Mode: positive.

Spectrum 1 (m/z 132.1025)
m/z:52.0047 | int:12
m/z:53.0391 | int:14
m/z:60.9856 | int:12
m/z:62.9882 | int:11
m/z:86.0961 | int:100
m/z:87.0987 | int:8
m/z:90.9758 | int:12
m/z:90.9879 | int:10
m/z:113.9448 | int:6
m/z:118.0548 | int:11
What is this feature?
C6H14NO2+; most likely C6H13NO2 as [M+H]+. No structure assigned. Estimated probability 0.92. Elutes at 12.4 min.
Structure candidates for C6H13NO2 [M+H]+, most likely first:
- Leucine, CC(C)CC(N)C(=O)O 18%
- Isoleucine, CCC(C)C(N)C(=O)O 4%
- something else 78%
Peak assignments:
- 53.0391 C4H5+ (loss of C2H9NO2)
- 86.0961 C5H12N+ (loss of CH2O2)

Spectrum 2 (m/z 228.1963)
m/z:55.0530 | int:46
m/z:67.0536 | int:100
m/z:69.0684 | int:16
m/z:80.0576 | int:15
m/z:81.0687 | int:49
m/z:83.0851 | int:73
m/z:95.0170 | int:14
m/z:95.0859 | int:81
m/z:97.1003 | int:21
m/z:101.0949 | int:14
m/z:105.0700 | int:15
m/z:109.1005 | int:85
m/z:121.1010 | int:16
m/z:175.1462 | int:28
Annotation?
The ion is C13H26NO2+. Estimated probability 0.99. Elutes at 12.6 min.
Peak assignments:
- 67.0536 C5H7+ (loss of C8H19NO2)
- 83.0851 C6H11+ (loss of C7H15NO2)
- 95.0859 C7H11+ (loss of C6H15NO2)
- 97.1003 C7H13+ (loss of C6H13NO2)
- 105.0700 C8H9+ (loss of C5H17NO2)
- 109.1005 C8H13+ (loss of C5H13NO2)
- 121.1010 C9H13+ (loss of C4H13NO2)

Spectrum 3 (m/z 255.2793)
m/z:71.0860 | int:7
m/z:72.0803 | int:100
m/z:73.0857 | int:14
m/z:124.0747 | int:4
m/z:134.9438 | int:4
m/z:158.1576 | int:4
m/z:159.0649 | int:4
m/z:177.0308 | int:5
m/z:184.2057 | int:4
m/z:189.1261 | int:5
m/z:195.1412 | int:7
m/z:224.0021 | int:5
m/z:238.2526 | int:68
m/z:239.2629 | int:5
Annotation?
C16H35N2+; most likely C16H34N2 as [M+H]+. No structure assigned. Estimated probability 0.92. Elutes at 12.8 min.
Peak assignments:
- 71.0860 C5H11+ (loss of C11H24N2)
- 72.0803 C4H10N+ (loss of C12H25N)
- 238.2526 C16H32N+ (loss of NH3)

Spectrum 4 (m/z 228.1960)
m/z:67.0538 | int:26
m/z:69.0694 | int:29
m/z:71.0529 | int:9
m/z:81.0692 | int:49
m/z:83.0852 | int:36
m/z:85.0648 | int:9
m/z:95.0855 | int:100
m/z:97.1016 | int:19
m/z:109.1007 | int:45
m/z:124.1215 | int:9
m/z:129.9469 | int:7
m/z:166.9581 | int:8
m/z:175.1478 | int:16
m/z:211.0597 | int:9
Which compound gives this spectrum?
The ion is C13H26NO2+. Estimated probability 1.00. Elutes at 12.6 min.
Peak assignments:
- 67.0538 C5H7+ (loss of C8H19NO2)
- 69.0694 C5H9+ (loss of C8H17NO2)
- 81.0692 C6H9+ (loss of C7H17NO2)
- 83.0852 C6H11+ (loss of C7H15NO2)
- 85.0648 C5H9O+ (loss of C8H17NO)
- 95.0855 C7H11+ (loss of C6H15NO2)
- 97.1016 C7H13+ (loss of C6H13NO2)
- 109.1007 C8H13+ (loss of C5H13NO2)
- 175.1478 C13H19+ (loss of 2 H2O + NH3)

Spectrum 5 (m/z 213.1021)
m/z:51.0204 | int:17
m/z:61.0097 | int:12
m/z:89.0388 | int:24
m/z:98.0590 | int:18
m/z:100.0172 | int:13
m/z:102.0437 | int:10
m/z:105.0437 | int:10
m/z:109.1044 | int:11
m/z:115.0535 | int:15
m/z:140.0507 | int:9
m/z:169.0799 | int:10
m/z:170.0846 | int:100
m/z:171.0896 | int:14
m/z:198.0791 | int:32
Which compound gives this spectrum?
C13H13N2O+; most likely C13H12N2O as [M+H]+. No structure assigned. Estimated probability 0.97. Elutes at 12.7 min.
Structure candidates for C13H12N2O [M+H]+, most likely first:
- Harmine, COc1ccc2c(c1)[nH]c1c(C)nccc12 21%
- 6-Methoxyharman, COc1ccc2[nH]c3c(C)nccc3c2c1 7%
- something else 72%
Peak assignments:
- 89.0388 C7H5+ (loss of C6H8N2O)
- 115.0535 C9H7+ (loss of C4H6N2O)
- 170.0846 C11H10N2+•
- 198.0791 C12H10N2O+•

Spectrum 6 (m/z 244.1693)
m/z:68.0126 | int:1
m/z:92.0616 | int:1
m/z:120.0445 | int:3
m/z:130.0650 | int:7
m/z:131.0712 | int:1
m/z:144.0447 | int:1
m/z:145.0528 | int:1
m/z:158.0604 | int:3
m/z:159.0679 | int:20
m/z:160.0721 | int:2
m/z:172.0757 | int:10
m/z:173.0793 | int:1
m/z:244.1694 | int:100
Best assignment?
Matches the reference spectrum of HHQ. Formula C16H21NO, ion [M+H]+, structure CCCCCCCc1cc(=O)c2ccccc2[nH]1. Elutes at 13.1 min.
Peak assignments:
- 68.0126 C3H2NO+ (loss of C13H20)
- 120.0445 C7H6NO+ (loss of C9H16)
- 130.0650 C9H8N+ (loss of C7H14O)
- 144.0447 C9H6NO+ (piece *c1cc(=O)c2ccccc2[nH]1)
- 158.0604 C10H8NO+ (piece *Cc1cc(=O)c2ccccc2[nH]1)
- 159.0679 C10H9NO+•
- 172.0757 C11H10NO+ (piece *CCc1cc(=O)c2ccccc2[nH]1)
- 244.1694 C16H22NO+ (precursor)

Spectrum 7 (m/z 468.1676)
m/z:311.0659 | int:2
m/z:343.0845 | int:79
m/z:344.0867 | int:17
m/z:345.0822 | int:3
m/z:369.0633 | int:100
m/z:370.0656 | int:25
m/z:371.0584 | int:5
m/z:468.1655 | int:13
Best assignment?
The ion is C21H27N5NaO4S+. Estimated probability 0.92. Elutes at 12.4 min.
Peak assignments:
- 369.0633 C15H14N4NaO4S+ (loss of C6H13N)
- 468.1655 C21H27N5NaO4S+ (precursor)

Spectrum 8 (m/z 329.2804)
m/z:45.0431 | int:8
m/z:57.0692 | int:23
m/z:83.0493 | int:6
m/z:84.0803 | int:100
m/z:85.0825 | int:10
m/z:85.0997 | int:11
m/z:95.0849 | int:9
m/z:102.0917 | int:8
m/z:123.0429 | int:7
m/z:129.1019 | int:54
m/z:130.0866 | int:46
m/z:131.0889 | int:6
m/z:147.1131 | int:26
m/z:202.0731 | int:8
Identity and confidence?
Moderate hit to Lys-C12:0, CCCCCCCCCCCC(=O)NC(CCCCN)C(=O)O; C18H36N2O3 as [M+H]+. The formula is firmer than the structure. The spectrum does not place double bonds or branches. Elutes at 12.4 min.
Peak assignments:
- 57.0692 C4H9+
- 84.0803 C5H10N+
- 95.0849 C7H11+
- 129.1019 C6H13N2O+
- 130.0866 C6H12NO2+ (loss of C12H25NO)
- 147.1131 C6H15N2O2+ (loss of C12H22O)

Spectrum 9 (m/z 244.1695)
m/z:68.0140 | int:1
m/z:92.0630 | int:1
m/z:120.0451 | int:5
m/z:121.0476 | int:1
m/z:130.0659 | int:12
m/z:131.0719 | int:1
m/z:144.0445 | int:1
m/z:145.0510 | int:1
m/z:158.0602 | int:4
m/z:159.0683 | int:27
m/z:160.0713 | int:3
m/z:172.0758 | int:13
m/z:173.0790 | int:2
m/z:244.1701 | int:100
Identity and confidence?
C16H21NO, seen as [M+H]+; assigned to HHQ, CCCCCCCc1cc(=O)c2ccccc2[nH]1. Estimated probability 0.96. Elutes at 13.1 min.
Structure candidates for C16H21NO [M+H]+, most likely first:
- HHQ, CCCCCCCc1cc(=O)c2ccccc2[nH]1 96%
- something else 4%
Peak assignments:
- 68.0140 C3H2NO+ (loss of C13H20)
- 120.0451 C7H6NO+ (loss of C9H16)
- 130.0659 C9H8N+ (loss of C7H14O)
- 144.0445 C9H6NO+ (piece *c1cc(=O)c2ccccc2[nH]1)
- 158.0602 C10H8NO+ (piece *Cc1cc(=O)c2ccccc2[nH]1)
- 159.0683 C10H9NO+•
- 172.0758 C11H10NO+ (piece *CCc1cc(=O)c2ccccc2[nH]1)
- 244.1701 C16H22NO+ (precursor)

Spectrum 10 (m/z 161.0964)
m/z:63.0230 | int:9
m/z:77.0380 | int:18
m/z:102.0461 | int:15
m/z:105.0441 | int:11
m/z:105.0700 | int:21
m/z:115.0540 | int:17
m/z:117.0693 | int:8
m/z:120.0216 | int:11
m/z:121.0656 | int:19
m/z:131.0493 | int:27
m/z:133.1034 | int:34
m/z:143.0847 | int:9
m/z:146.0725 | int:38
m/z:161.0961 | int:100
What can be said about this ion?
The ion is C11H13O+. Estimated probability 0.98. Elutes at 13.2 min.
Peak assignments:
- 63.0230 C5H3+ (loss of C6H10O)
- 77.0380 C6H5+ (loss of C5H8O)
- 102.0461 C8H6+•
- 105.0700 C8H9+ (loss of C3H4O)
- 115.0540 C9H7+ (loss of C2H6O)
- 117.0693 C9H9+ (loss of C2H4O)
- 121.0656 C8H9O+ (loss of C3H4)
- 131.0493 C9H7O+ (loss of C2H6)
- 143.0847 C11H11+ (loss of H2O)
- 146.0725 C10H10O+•
- 161.0961 C11H13O+ (precursor)

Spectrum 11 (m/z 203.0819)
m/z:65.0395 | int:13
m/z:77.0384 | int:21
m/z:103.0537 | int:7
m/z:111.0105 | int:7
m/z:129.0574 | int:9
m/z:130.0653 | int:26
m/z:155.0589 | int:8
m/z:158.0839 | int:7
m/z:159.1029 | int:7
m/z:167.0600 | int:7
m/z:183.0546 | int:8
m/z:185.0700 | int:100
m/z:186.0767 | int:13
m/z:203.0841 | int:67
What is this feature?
Level 3: C11H10N2O2 | [M+H]+ | Vasicinone or isomer | O=c1c2ccccc2nc2n1CCC2O. Elutes at 12.4 min.
Peak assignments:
- 65.0395 C5H5+ (loss of C6H6N2O2)
- 77.0384 C6H5+ (loss of C5H6N2O2)
- 103.0537 C8H7+ (loss of C3H4N2O2)
- 130.0653 C9H8N+ (loss of C2H3NO2)
- 167.0600 C11H7N2+ (loss of 2 H2O)
- 185.0700 C11H9N2O+ (loss of H2O)

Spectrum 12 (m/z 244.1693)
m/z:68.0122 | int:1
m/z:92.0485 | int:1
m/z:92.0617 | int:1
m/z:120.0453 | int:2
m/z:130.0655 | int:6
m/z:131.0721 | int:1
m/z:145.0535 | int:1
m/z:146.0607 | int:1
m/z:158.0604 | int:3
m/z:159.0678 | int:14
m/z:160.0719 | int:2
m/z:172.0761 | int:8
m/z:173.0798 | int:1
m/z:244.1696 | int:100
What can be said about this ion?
C16H21NO, seen as [M+H]+; assigned to HHQ, CCCCCCCc1cc(=O)c2ccccc2[nH]1. Estimated probability 0.96. Elutes at 13.1 min.
Structure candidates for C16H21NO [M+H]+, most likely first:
- HHQ, CCCCCCCc1cc(=O)c2ccccc2[nH]1 96%
- something else 4%
Peak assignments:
- 68.0122 C3H2NO+ (loss of C13H20)
- 120.0453 C7H6NO+ (loss of C9H16)
- 130.0655 C9H8N+ (loss of C7H14O)
- 158.0604 C10H8NO+ (piece *Cc1cc(=O)c2ccccc2[nH]1)
- 159.0678 C10H9NO+•
- 172.0761 C11H10NO+ (piece *CCc1cc(=O)c2ccccc2[nH]1)
- 244.1696 C16H22NO+ (precursor)

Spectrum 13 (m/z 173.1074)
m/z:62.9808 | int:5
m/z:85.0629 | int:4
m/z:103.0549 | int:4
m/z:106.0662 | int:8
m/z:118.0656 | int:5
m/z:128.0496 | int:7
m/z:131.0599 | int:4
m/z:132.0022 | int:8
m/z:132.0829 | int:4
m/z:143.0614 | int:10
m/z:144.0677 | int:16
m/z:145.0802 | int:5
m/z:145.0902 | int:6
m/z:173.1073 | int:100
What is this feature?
The ion is C11H13N2+. Estimated probability 0.99. Elutes at 13.1 min.
Peak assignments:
- 103.0549 C8H7+ (loss of C3H6N2)
- 106.0662 C7H8N+ (loss of C4H5N)
- 118.0656 C8H8N+ (loss of C3H5N)
- 128.0496 C9H6N+ (loss of C2H7N)
- 131.0599 C8H7N2+ (loss of C3H6)
- 143.0614 C9H7N2+ (loss of C2H6)
- 144.0677 C9H8N2+•
- 173.1073 C11H13N2+ (precursor)

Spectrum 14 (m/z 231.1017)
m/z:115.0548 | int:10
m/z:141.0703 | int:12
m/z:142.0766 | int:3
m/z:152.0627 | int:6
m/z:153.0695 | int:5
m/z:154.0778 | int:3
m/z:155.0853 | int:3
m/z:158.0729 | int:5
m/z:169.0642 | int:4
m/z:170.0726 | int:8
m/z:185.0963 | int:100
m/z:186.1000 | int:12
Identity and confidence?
C14H15O3+; most likely C14H14O3 as [M+H]+. No structure assigned. Estimated probability 1.00. Elutes at 12.6 min.
Peak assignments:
- 115.0548 C9H7+ (loss of C5H8O3)
- 141.0703 C11H9+ (loss of C3H6O3)
- 153.0695 C12H9+ (loss of C2H6O3)
- 185.0963 C13H13O+ (loss of CH2O2)

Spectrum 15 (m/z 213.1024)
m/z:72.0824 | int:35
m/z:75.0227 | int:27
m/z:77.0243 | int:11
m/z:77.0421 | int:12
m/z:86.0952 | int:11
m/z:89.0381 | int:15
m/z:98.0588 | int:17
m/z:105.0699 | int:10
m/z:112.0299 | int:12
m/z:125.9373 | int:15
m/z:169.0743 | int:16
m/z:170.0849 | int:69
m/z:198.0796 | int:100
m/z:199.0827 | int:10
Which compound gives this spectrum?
C13H13N2O+; most likely C13H12N2O as [M+H]+. No structure assigned. Estimated probability 0.94. Elutes at 12.8 min.
Structure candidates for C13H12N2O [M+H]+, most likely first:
- Harmine, COc1ccc2c(c1)[nH]c1c(C)nccc12 35%
- 6-Methoxyharman, COc1ccc2[nH]c3c(C)nccc3c2c1 7%
- something else 58%
Peak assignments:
- 89.0381 C7H5+ (loss of C6H8N2O)
- 105.0699 C8H9+ (loss of C5H4N2O)
- 170.0849 C11H10N2+•
- 198.0796 C12H10N2O+•

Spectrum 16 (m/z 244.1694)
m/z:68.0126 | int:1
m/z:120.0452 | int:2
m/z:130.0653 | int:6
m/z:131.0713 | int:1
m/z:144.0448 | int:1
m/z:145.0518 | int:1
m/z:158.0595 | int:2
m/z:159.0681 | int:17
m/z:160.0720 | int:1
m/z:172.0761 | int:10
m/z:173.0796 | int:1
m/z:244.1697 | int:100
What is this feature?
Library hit: HHQ; C16H21NO; [M+H]+; CCCCCCCc1cc(=O)c2ccccc2[nH]1. Elutes at 13.1 min.
Peak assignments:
- 68.0126 C3H2NO+ (loss of C13H20)
- 120.0452 C7H6NO+ (loss of C9H16)
- 130.0653 C9H8N+ (loss of C7H14O)
- 144.0448 C9H6NO+ (piece *c1cc(=O)c2ccccc2[nH]1)
- 158.0595 C10H8NO+ (piece *Cc1cc(=O)c2ccccc2[nH]1)
- 159.0681 C10H9NO+•
- 172.0761 C11H10NO+ (piece *CCc1cc(=O)c2ccccc2[nH]1)
- 244.1697 C16H22NO+ (precursor)

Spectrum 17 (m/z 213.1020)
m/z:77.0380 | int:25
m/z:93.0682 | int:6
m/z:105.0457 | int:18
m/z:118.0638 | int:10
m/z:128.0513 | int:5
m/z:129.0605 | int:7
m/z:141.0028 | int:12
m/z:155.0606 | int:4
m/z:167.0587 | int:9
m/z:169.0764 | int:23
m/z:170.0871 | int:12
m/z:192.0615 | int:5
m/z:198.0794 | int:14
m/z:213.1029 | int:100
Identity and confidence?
C13H13N2O+; most likely C13H12N2O as [M+H]+. No structure assigned. Estimated probability 0.90. Elutes at 12.5 min.
Structure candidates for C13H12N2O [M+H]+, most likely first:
- Harmine, COc1ccc2c(c1)[nH]c1c(C)nccc12 39%
- 6-Methoxyharman, COc1ccc2[nH]c3c(C)nccc3c2c1 9%
- something else 52%
Peak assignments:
- 77.0380 C6H5+ (loss of C7H8N2O)
- 105.0457 C6H5N2+ (loss of C7H8O)
- 155.0606 C10H7N2+ (loss of C3H6O)
- 169.0764 C11H9N2+ (loss of C2H4O)
- 198.0794 C12H10N2O+•
- 213.1029 C13H13N2O+ (precursor)

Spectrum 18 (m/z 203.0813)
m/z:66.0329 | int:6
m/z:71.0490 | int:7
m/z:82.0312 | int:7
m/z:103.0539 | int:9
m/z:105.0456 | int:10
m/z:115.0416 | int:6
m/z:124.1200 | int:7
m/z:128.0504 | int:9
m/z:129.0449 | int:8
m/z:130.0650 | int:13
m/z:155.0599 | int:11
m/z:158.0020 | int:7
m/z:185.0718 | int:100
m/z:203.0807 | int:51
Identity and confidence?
Tentative: Vasicinone (C11H10N2O2, [M+H]+), O=c1c2ccccc2nc2n1CCC2O, or a close isomer. Elutes at 12.6 min.
Peak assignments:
- 103.0539 C8H7+ (loss of C3H4N2O2)
- 105.0456 C6H5N2+ (loss of C5H6O2)
- 128.0504 C9H6N+ (loss of C2H5NO2)
- 129.0449 C8H5N2+ (loss of C3H6O2)
- 130.0650 C9H8N+ (loss of C2H3NO2)
- 155.0599 C10H7N2+ (loss of CH4O2)
- 185.0718 C11H9N2O+ (loss of H2O)
- 203.0807 C11H11N2O2+ (precursor)

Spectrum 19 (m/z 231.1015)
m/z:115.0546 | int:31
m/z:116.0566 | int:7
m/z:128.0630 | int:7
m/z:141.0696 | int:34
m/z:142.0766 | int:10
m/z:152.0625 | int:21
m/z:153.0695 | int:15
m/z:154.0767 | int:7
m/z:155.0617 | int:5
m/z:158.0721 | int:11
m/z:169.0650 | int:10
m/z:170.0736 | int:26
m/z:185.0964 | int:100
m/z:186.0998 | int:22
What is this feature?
C14H15O3+; most likely C14H14O3 as [M+H]+. No structure assigned. Estimated probability 0.98. Elutes at 12.6 min.
Peak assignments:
- 115.0546 C9H7+ (loss of C5H8O3)
- 141.0696 C11H9+ (loss of C3H6O3)
- 152.0625 C12H8+•
- 153.0695 C12H9+ (loss of C2H6O3)
- 158.0721 C11H10O+•
- 169.0650 C12H9O+ (loss of C2H6O2)
- 170.0736 C12H10O+•
- 185.0964 C13H13O+ (loss of CH2O2)

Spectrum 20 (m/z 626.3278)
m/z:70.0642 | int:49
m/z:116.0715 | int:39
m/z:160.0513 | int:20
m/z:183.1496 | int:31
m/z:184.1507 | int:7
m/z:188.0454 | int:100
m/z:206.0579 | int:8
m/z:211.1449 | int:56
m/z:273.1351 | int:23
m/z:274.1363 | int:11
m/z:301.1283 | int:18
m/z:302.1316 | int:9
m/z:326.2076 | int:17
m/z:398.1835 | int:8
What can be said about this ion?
Not annotated. Elutes at 12.4 min.

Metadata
Sample origin: Pseudomonas aeruginosa
MS platform: timsTOF Pro
Preparation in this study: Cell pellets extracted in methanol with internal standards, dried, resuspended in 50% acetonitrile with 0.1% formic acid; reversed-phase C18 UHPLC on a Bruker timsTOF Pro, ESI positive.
Medium: LB medium
Strain: isolate ZG316717
Method: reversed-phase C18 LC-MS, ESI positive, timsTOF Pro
Material: bacterial cell pellet
Extract: methanol
Time: grown to OD600 about 2
Dataset: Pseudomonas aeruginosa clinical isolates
